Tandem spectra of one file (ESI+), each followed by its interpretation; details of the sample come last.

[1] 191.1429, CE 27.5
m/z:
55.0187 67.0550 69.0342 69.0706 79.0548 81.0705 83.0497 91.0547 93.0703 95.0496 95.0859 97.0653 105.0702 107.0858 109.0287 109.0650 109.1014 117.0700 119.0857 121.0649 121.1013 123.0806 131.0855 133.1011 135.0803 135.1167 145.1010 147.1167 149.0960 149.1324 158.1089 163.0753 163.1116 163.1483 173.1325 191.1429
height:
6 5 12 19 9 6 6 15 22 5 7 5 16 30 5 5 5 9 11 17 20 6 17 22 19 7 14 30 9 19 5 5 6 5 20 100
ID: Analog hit: Dihydrojasmonic Acid | CCCCCC1C(=O)CCC1CC(=O)O | [M+H-2H2O]+ | delta +14.0157 | +CH2. That gives C13H19O+. Reads as one more CH2 (methylated form or homolog). The formula is firmer than the structure. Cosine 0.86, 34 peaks.
Peak formulas, by exact mass: 191.1429: precursor; 173.1325: C13H17+ loss of H2O; 163.1483: C12H19+ loss of CO; 163.1116: C11H15O+ loss of C2H4; 158.1089: C12H14+•; 149.1324: C11H17+ loss of C2H2O; 149.0960: C10H13O+ loss of C3H6; 147.1167: C11H15+ loss of C2H4O; 145.1010: C11H13+ loss of C2H6O; 135.1167: C10H15+ loss of C3H4O; 135.0803: C9H11O+ loss of C4H8; 133.1011: C10H13+ loss of C3H6O; 131.0855: C10H11+ loss of C3H8O; 123.0806: C8H11O+ loss of C5H8; 121.1013: C9H13+ loss of C4H6O; 121.0649: C8H9O+ loss of C5H10; 119.0857: C9H11+ loss of C4H8O; 117.0700: C9H9+ loss of C4H10O; 109.1014: C8H13+ loss of C5H6O; 109.0650: C7H9O+ loss of C6H10; 107.0858: C8H11+ loss of C5H8O; 105.0702: C8H9+ loss of C5H10O; 97.0653: C6H9O+ loss of C7H10; 95.0859: C7H11+ loss of C6H8O; 95.0496: C6H7O+ loss of C7H12; 93.0703: C7H9+ loss of C6H10O; 91.0547: C7H7+; 83.0497: C5H7O+; 81.0705: C6H9+; 79.0548: C6H7+; 69.0706: C5H9+; 69.0342: C4H5O+; 67.0550: C5H7+; 55.0187: C3H3O+

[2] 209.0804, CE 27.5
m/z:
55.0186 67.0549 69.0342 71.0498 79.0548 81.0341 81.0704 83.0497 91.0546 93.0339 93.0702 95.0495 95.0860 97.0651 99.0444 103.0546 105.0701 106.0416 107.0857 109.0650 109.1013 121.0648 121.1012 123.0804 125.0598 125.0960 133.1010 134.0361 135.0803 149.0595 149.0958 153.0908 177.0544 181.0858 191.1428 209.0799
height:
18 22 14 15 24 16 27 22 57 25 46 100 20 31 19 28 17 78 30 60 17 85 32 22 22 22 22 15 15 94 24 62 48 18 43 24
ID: The ion is C11H13O4+. Confidence 1.00.
Peak formulas, by exact mass: 209.0799: precursor; 181.0858: C10H13O3+ loss of CO; 177.0544: C10H9O3+ loss of CH4O; 153.0908: C9H13O2+ loss of C2O2; 149.0595: C9H9O2+ loss of C2H4O2; 135.0803: C9H11O+ loss of C2H2O3; 134.0361: C8H6O2+•; 125.0960: C8H13O+ loss of C3O3; 125.0598: C7H9O2+ loss of C4H4O2; 123.0804: C8H11O+ loss of C3H2O3; 121.1012: C9H13+ loss of C2O4; 121.0648: C8H9O+ loss of C3H4O3; 109.1013: C8H13+ loss of C3O4; 109.0650: C7H9O+; 107.0857: C8H11+; 106.0416: C7H6O+•; 105.0701: C8H9+; 103.0546: C8H7+; 99.0444: C5H7O2+; 97.0651: C6H9O+; 95.0860: C7H11+; 95.0495: C6H7O+; 93.0702: C7H9+; 93.0339: C6H5O+; 91.0546: C7H7+; 83.0497: C5H7O+; 81.0704: C6H9+; 81.0341: C5H5O+; 79.0548: C6H7+; 71.0498: C4H7O+; 69.0342: C4H5O+; 67.0549: C5H7+; 55.0186: C3H3O+

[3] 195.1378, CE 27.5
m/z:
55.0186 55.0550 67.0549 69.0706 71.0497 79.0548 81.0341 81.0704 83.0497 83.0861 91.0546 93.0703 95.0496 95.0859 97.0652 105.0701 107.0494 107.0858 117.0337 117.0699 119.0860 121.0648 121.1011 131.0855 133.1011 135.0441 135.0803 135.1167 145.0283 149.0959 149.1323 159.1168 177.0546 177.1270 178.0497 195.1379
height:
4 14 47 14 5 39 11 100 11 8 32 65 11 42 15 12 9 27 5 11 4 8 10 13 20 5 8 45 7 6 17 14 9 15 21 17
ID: The ion is C12H19O2+. Confidence 1.00.
Peak formulas, by exact mass: 195.1379: precursor; 177.1270: C12H17O+ loss of H2O; 159.1168: C12H15+ loss of 2 H2O; 149.1323: C11H17+ loss of CH2O2; 149.0959: C10H13O+ loss of C2H6O; 135.1167: C10H15+ loss of C2H4O2; 135.0803: C9H11O+ loss of C3H8O; 133.1011: C10H13+ loss of C2H6O2; 131.0855: C10H11+ loss of C2H8O2; 121.1011: C9H13+ loss of C3H6O2; 121.0648: C8H9O+ loss of C4H10O; 119.0860: C9H11+ loss of C3H8O2; 117.0699: C9H9+ loss of C3H10O2; 107.0858: C8H11+ loss of C4H8O2; 107.0494: C7H7O+ loss of C5H12O; 105.0701: C8H9+ loss of C4H10O2; 97.0652: C6H9O+ loss of C6H10O; 95.0859: C7H11+; 95.0496: C6H7O+; 93.0703: C7H9+; 91.0546: C7H7+; 83.0861: C6H11+; 83.0497: C5H7O+; 81.0704: C6H9+; 81.0341: C5H5O+; 79.0548: C6H7+; 71.0497: C4H7O+; 69.0706: C5H9+; 67.0549: C5H7+; 55.0550: C4H7+; 55.0186: C3H3O+

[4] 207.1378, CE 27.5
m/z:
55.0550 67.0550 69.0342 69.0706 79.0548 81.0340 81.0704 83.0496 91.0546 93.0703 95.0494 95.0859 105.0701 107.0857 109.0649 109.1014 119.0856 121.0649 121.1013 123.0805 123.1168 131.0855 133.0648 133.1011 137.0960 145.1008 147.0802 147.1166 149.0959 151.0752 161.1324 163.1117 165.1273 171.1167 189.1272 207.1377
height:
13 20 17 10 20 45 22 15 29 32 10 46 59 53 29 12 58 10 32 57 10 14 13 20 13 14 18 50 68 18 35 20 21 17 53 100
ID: The ion is C13H19O2+. Confidence 1.00.
Peak formulas, by exact mass: 207.1377: precursor; 189.1272: C13H17O+ loss of H2O; 171.1167: C13H15+ loss of 2 H2O; 165.1273: C11H17O+ loss of C2H2O; 163.1117: C11H15O+ loss of C2H4O; 161.1324: C12H17+ loss of CH2O2; 151.0752: C9H11O2+ loss of C4H8; 149.0959: C10H13O+ loss of C3H6O; 147.1166: C11H15+ loss of C2H4O2; 147.0802: C10H11O+ loss of C3H8O; 145.1008: C11H13+ loss of C2H6O2; 137.0960: C9H13O+ loss of C4H6O; 133.1011: C10H13+ loss of C3H6O2; 133.0648: C9H9O+ loss of C4H10O; 131.0855: C10H11+ loss of C3H8O2; 123.1168: C9H15+ loss of C4H4O2; 123.0805: C8H11O+ loss of C5H8O; 121.1013: C9H13+ loss of C4H6O2; 121.0649: C8H9O+ loss of C5H10O; 119.0856: C9H11+ loss of C4H8O2; 109.1014: C8H13+ loss of C5H6O2; 109.0649: C7H9O+ loss of C6H10O; 107.0857: C8H11+; 105.0701: C8H9+; 95.0859: C7H11+; 95.0494: C6H7O+; 93.0703: C7H9+; 91.0546: C7H7+; 83.0496: C5H7O+; 81.0704: C6H9+; 81.0340: C5H5O+; 79.0548: C6H7+; 69.0706: C5H9+; 69.0342: C4H5O+; 67.0550: C5H7+; 55.0550: C4H7+

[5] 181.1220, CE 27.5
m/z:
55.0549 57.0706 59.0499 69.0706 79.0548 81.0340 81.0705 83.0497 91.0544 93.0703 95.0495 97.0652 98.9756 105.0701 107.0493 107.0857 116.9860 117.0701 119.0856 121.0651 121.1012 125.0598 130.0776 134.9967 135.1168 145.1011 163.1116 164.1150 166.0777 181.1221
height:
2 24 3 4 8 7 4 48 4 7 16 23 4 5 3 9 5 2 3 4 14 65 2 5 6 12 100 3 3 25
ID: The ion is C11H17O2+. Confidence 1.00.
Peak formulas, by exact mass: 181.1221: precursor; 163.1116: C11H15O+ loss of H2O; 145.1011: C11H13+ loss of 2 H2O; 135.1168: C10H15+ loss of CH2O2; 125.0598: C7H9O2+ loss of C4H8; 121.1012: C9H13+ loss of C2H4O2; 107.0857: C8H11+ loss of C3H6O2; 105.0701: C8H9+ loss of C3H8O2; 97.0652: C6H9O+ loss of C5H8O; 95.0495: C6H7O+ loss of C5H10O; 93.0703: C7H9+ loss of C4H8O2; 91.0544: C7H7+ loss of C4H10O2; 83.0497: C5H7O+ loss of C6H10O; 81.0705: C6H9+; 81.0340: C5H5O+; 79.0548: C6H7+; 69.0706: C5H9+; 57.0706: C4H9+

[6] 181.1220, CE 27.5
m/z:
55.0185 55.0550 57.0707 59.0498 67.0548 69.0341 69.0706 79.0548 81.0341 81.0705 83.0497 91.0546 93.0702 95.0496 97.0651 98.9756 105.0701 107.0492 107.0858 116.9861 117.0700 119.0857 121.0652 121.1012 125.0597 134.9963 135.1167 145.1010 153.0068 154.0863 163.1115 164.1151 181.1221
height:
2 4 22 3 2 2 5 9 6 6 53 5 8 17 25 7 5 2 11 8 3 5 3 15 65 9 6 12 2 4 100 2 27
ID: The ion is C11H17O2+. Confidence 1.00.
Peak formulas, by exact mass: 181.1221: precursor; 163.1115: C11H15O+ loss of H2O; 145.1010: C11H13+ loss of 2 H2O; 135.1167: C10H15+ loss of CH2O2; 125.0597: C7H9O2+ loss of C4H8; 121.1012: C9H13+ loss of C2H4O2; 119.0857: C9H11+ loss of C2H6O2; 107.0858: C8H11+ loss of C3H6O2; 105.0701: C8H9+ loss of C3H8O2; 97.0651: C6H9O+ loss of C5H8O; 95.0496: C6H7O+ loss of C5H10O; 93.0702: C7H9+ loss of C4H8O2; 91.0546: C7H7+ loss of C4H10O2; 83.0497: C5H7O+ loss of C6H10O; 81.0705: C6H9+; 81.0341: C5H5O+; 79.0548: C6H7+; 69.0706: C5H9+; 57.0707: C4H9+

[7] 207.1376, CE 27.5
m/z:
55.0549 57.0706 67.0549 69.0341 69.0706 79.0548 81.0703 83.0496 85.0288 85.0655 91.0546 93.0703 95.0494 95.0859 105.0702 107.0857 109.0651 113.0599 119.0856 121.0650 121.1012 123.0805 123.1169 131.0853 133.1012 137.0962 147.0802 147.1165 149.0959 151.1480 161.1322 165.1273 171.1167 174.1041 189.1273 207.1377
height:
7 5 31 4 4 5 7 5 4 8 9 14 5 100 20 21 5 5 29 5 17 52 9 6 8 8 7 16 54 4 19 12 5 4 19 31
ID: The ion is C13H19O2+. Confidence 1.00.
Candidates for C13H18O2 [M+H]+, with the chance of each: 4-Oxo-b-ionone, CC(=O)C=CC1=C(C)C(=O)CCC1(C)C, p=0.08; 3,5,5-trimethyl-4-[(E)-3-oxobut-1-enyl]cyclohex-2-en-1-one, CC(=O)C=CC1C(C)=CC(=O)CC1(C)C, p=0.05; not listed, p=0.87
Peak formulas, by exact mass: 207.1377: precursor; 189.1273: C13H17O+ loss of H2O; 171.1167: C13H15+ loss of 2 H2O; 165.1273: C11H17O+ loss of C2H2O; 161.1322: C12H17+ loss of CH2O2; 151.1480: C11H19+ loss of C2O2; 149.0959: C10H13O+ loss of C3H6O; 147.1165: C11H15+ loss of C2H4O2; 147.0802: C10H11O+ loss of C3H8O; 137.0962: C9H13O+ loss of C4H6O; 133.1012: C10H13+ loss of C3H6O2; 131.0853: C10H11+ loss of C3H8O2; 123.1169: C9H15+ loss of C4H4O2; 123.0805: C8H11O+ loss of C5H8O; 121.1012: C9H13+ loss of C4H6O2; 121.0650: C8H9O+ loss of C5H10O; 119.0856: C9H11+ loss of C4H8O2; 113.0599: C6H9O2+ loss of C7H10; 109.0651: C7H9O+ loss of C6H10O; 107.0857: C8H11+; 105.0702: C8H9+; 95.0859: C7H11+; 95.0494: C6H7O+; 93.0703: C7H9+; 91.0546: C7H7+; 85.0655: C5H9O+; 85.0288: C4H5O2+; 83.0496: C5H7O+; 81.0703: C6H9+; 79.0548: C6H7+; 69.0706: C5H9+; 67.0549: C5H7+; 57.0706: C4H9+; 55.0549: C4H7+

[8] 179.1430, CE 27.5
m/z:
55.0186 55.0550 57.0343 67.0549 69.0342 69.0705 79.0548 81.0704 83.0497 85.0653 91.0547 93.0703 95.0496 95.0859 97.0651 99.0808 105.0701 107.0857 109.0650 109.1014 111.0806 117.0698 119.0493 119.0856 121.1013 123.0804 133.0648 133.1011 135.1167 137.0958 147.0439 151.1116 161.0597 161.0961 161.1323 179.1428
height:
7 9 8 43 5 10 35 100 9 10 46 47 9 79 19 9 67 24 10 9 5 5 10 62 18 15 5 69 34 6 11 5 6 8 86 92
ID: The ion is C12H19O+. Confidence 1.00.
Candidates for C12H18O [M+H]+, with the chance of each: 2-(cyclohexen-1-yl)cyclohexan-1-one, O=C1CCCCC1C1=CCCCC1, p=0.11; not listed, p=0.89
Peak formulas, by exact mass: 179.1428: precursor; 161.1323: C12H17+ loss of H2O; 151.1116: C10H15O+ loss of C2H4; 137.0958: C9H13O+ loss of C3H6; 135.1167: C10H15+ loss of C2H4O; 133.1011: C10H13+ loss of C2H6O; 123.0804: C8H11O+ loss of C4H8; 121.1013: C9H13+ loss of C3H6O; 119.0856: C9H11+ loss of C3H8O; 117.0698: C9H9+ loss of C3H10O; 111.0806: C7H11O+ loss of C5H8; 109.1014: C8H13+ loss of C4H6O; 109.0650: C7H9O+ loss of C5H10; 107.0857: C8H11+ loss of C4H8O; 105.0701: C8H9+ loss of C4H10O; 99.0808: C6H11O+ loss of C6H8; 97.0651: C6H9O+ loss of C6H10; 95.0859: C7H11+ loss of C5H8O; 95.0496: C6H7O+ loss of C6H12; 93.0703: C7H9+ loss of C5H10O; 91.0547: C7H7+ loss of C5H12O; 85.0653: C5H9O+ loss of C7H10; 83.0497: C5H7O+ loss of C7H12; 81.0704: C6H9+ loss of C6H10O; 79.0548: C6H7+; 69.0705: C5H9+; 69.0342: C4H5O+; 67.0549: C5H7+; 57.0343: C3H5O+; 55.0550: C4H7+; 55.0186: C3H3O+

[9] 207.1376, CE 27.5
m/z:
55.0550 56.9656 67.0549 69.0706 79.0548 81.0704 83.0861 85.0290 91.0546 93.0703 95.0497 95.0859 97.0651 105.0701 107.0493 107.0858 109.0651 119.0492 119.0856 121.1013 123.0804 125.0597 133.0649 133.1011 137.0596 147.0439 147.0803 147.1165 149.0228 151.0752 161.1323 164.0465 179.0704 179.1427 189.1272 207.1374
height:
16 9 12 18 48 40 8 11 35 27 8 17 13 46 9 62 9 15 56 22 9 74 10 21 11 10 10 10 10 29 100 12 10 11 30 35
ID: The ion is C13H19O2+. Confidence 0.99.
Candidates for C13H18O2 [M+H]+, with the chance of each: CC=CC(C)=CC(C)C1CC=CC(=O)O1, p=0.07; 3,6,6,10-tetramethyl-1-oxaspiro[4.5]deca-3,9-dien-2-one, CC1=CC2(OC1=O)C(C)=CCCC2(C)C, p=0.05; C=CC1CCC(C)(C=C)C1C(=C)C(=O)O, p=0.04; not listed, p=0.84
Peak formulas, by exact mass: 207.1374: precursor; 189.1272: C13H17O+ loss of H2O; 179.1427: C12H19O+ loss of CO; 161.1323: C12H17+ loss of CH2O2; 151.0752: C9H11O2+ loss of C4H8; 147.1165: C11H15+ loss of C2H4O2; 147.0803: C10H11O+ loss of C3H8O; 137.0596: C8H9O2+ loss of C5H10; 133.1011: C10H13+ loss of C3H6O2; 133.0649: C9H9O+ loss of C4H10O; 125.0597: C7H9O2+ loss of C6H10; 123.0804: C8H11O+ loss of C5H8O; 121.1013: C9H13+ loss of C4H6O2; 119.0856: C9H11+ loss of C4H8O2; 119.0492: C8H7O+ loss of C5H12O; 109.0651: C7H9O+ loss of C6H10O; 107.0858: C8H11+; 107.0493: C7H7O+; 105.0701: C8H9+; 97.0651: C6H9O+; 95.0859: C7H11+; 95.0497: C6H7O+; 93.0703: C7H9+; 91.0546: C7H7+; 85.0290: C4H5O2+; 83.0861: C6H11+; 81.0704: C6H9+; 79.0548: C6H7+; 69.0706: C5H9+; 67.0549: C5H7+; 55.0550: C4H7+

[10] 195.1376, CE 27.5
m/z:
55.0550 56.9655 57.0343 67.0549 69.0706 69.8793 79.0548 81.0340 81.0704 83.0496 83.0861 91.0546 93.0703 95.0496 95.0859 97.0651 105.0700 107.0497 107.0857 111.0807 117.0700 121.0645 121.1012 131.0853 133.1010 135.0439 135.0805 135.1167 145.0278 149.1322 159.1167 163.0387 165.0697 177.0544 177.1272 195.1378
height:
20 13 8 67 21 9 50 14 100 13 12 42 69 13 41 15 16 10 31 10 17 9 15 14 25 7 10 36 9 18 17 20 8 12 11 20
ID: The ion is C12H19O2+. Confidence 1.00.
Peak formulas, by exact mass: 195.1378: precursor; 177.1272: C12H17O+ loss of H2O; 159.1167: C12H15+ loss of 2 H2O; 149.1322: C11H17+ loss of CH2O2; 135.1167: C10H15+ loss of C2H4O2; 135.0805: C9H11O+ loss of C3H8O; 133.1010: C10H13+ loss of C2H6O2; 131.0853: C10H11+ loss of C2H8O2; 121.1012: C9H13+ loss of C3H6O2; 121.0645: C8H9O+ loss of C4H10O; 117.0700: C9H9+ loss of C3H10O2; 111.0807: C7H11O+ loss of C5H8O; 107.0857: C8H11+ loss of C4H8O2; 107.0497: C7H7O+ loss of C5H12O; 105.0700: C8H9+ loss of C4H10O2; 97.0651: C6H9O+ loss of C6H10O; 95.0859: C7H11+; 95.0496: C6H7O+; 93.0703: C7H9+; 91.0546: C7H7+; 83.0861: C6H11+; 83.0496: C5H7O+; 81.0704: C6H9+; 81.0340: C5H5O+; 79.0548: C6H7+; 69.0706: C5H9+; 67.0549: C5H7+; 57.0343: C3H5O+; 55.0550: C4H7+

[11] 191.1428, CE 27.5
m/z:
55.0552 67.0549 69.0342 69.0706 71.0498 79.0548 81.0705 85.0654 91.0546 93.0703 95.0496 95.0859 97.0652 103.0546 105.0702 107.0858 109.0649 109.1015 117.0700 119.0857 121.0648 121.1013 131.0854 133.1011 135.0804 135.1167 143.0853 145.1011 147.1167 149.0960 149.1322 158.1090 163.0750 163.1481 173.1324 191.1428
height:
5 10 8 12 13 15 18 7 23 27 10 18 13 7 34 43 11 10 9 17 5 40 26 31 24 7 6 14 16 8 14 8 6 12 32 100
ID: Level 3: related to the [M+H-2H2O]+ ion of Dihydrojasmonic Acid, CCCCCC1C(=O)CCC1CC(=O)O, with +CH2 (+14.0157 Da). Ion formula C13H19O+. Reads as one more CH2 (methylated form or homolog). The scaffold is a hypothesis. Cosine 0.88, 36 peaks.
Peak formulas, by exact mass: 191.1428: precursor; 173.1324: C13H17+ loss of H2O; 163.1481: C12H19+ loss of CO; 158.1090: C12H14+•; 149.1322: C11H17+ loss of C2H2O; 149.0960: C10H13O+ loss of C3H6; 147.1167: C11H15+ loss of C2H4O; 145.1011: C11H13+ loss of C2H6O; 143.0853: C11H11+ loss of C2H8O; 135.1167: C10H15+ loss of C3H4O; 135.0804: C9H11O+ loss of C4H8; 133.1011: C10H13+ loss of C3H6O; 131.0854: C10H11+ loss of C3H8O; 121.1013: C9H13+ loss of C4H6O; 121.0648: C8H9O+ loss of C5H10; 119.0857: C9H11+ loss of C4H8O; 117.0700: C9H9+ loss of C4H10O; 109.1015: C8H13+ loss of C5H6O; 109.0649: C7H9O+ loss of C6H10; 107.0858: C8H11+ loss of C5H8O; 105.0702: C8H9+ loss of C5H10O; 103.0546: C8H7+ loss of C5H12O; 97.0652: C6H9O+ loss of C7H10; 95.0859: C7H11+ loss of C6H8O; 95.0496: C6H7O+ loss of C7H12; 93.0703: C7H9+ loss of C6H10O; 91.0546: C7H7+; 85.0654: C5H9O+; 81.0705: C6H9+; 79.0548: C6H7+; 71.0498: C4H7O+; 69.0706: C5H9+; 69.0342: C4H5O+; 67.0549: C5H7+; 55.0552: C4H7+

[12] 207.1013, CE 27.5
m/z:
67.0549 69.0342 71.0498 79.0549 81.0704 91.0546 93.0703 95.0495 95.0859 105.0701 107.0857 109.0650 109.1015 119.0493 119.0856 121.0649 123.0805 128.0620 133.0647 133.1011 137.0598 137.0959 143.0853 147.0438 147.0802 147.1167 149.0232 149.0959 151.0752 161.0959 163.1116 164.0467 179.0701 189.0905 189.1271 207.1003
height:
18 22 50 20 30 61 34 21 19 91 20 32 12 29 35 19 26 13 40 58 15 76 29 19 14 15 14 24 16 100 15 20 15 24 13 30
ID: The ion is C12H15O3+. Confidence 0.99.
Peak formulas, by exact mass: 207.1003: precursor; 189.0905: C12H13O2+ loss of H2O; 179.0701: C10H11O3+ loss of C2H4; 164.0467: C9H8O3+•; 163.1116: C11H15O+ loss of CO2; 161.0959: C11H13O+ loss of CH2O2; 151.0752: C9H11O2+ loss of C3H4O; 149.0959: C10H13O+ loss of C2H2O2; 149.0232: C8H5O3+ loss of C4H10; 147.0802: C10H11O+ loss of C2H4O2; 147.0438: C9H7O2+ loss of C3H8O; 143.0853: C11H11+ loss of CH2O2 + H2O; 137.0959: C9H13O+ loss of C3H2O2; 137.0598: C8H9O2+ loss of C4H6O; 133.1011: C10H13+ loss of C2H2O3; 133.0647: C9H9O+ loss of C3H6O2; 128.0620: C10H8+•; 123.0805: C8H11O+ loss of C4H4O2; 121.0649: C8H9O+ loss of C4H6O2; 119.0856: C9H11+ loss of C3H4O3; 119.0493: C8H7O+ loss of C4H8O2; 109.1015: C8H13+ loss of C4H2O3; 109.0650: C7H9O+ loss of C5H6O2; 107.0857: C8H11+; 105.0701: C8H9+; 95.0859: C7H11+; 95.0495: C6H7O+; 93.0703: C7H9+; 91.0546: C7H7+; 81.0704: C6H9+; 79.0549: C6H7+; 71.0498: C4H7O+; 69.0342: C4H5O+; 67.0549: C5H7+

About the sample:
Species named by the depositors: Polygonatum cyrtonema
Acquired on: Q Exactive
Project: Reference metabolome of Polygonatum cyrtonema, several tissues, redundant spectra removed
